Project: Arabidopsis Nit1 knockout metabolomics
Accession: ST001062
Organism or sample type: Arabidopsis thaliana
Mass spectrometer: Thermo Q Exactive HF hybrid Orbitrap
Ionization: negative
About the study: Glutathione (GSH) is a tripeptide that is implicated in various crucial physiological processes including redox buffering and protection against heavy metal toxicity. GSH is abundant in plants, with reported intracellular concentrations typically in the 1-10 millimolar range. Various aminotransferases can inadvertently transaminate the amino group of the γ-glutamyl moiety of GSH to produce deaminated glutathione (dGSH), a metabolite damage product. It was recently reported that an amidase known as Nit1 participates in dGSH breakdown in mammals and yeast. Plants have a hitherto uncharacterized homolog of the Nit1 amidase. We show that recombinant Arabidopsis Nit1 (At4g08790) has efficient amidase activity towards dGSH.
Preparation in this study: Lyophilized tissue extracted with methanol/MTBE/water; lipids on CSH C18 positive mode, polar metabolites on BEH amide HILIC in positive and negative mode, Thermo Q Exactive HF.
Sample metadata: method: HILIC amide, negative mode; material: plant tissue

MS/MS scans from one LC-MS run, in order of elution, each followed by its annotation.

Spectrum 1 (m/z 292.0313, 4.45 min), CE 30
- 72.9918 , 1000 C2HO3-
- 100.0028 , 705 C3H2NO3-
- 117.9275 , 52
- 207.0293 , 69
What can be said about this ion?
C9H10NO10- fits the precursor and fragments; [M-H]- of C9H11NO10. Structure not assigned.

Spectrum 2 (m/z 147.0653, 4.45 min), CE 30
- 57.0333 , 238 C3H5O- loss of C3H6O3
- 58.9576 , 41
- 59.0125 , 162 C2H3O2- loss of C4H8O2
- 61.9871 , 585
- 63.0884 , 44
- 69.9696 , 44
- 71.0126 , 52 C3H3O2- loss of C3H8O2
- 71.0493 , 57 C4H7O- loss of C2H4O3
- 73.0281 , 47 C3H5O2- loss of C3H6O2
- 85.0283 , 1000 C4H5O2- loss of C2H6O2
- 101.0233 , 311 C4H5O3- loss of C2H6O
- 101.0591 , 60 C5H9O2- loss of CH2O2
- 102.9475 , 216
- 103.0389 , 383 C4H7O3- loss of C2H4O
- 121.9550 , 46
- 147.0653 , 891 C6H11O4- (precursor)
Best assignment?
Composition C6H11O4-; not identified further. Confidence 1.00.

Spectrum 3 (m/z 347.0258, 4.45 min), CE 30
- 57.0333 , 121 C3H5O-
- 71.0125 , 224 C3H3O2-
- 73.0283 , 45 C3H5O2-
- 83.0126 , 76 C4H3O2-
- 85.0283 , 98 C4H5O2-
- 99.0076 , 497 C4H3O3-
- 111.0076 , 194 C5H3O3-
- 112.9869 , 689 C4HO4-
- 115.0022 , 53 C4H3O4-
- 129.0183 , 230 C5H5O4-
- 142.9976 , 1000 C5H3O5-
- 145.0135 , 62 C5H5O5-
- 173.0084 , 582 C6H5O6-
- 175.0242 , 40 C6H7O6-
What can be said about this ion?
Composition C12H11O12-; not identified further. Confidence 0.99.
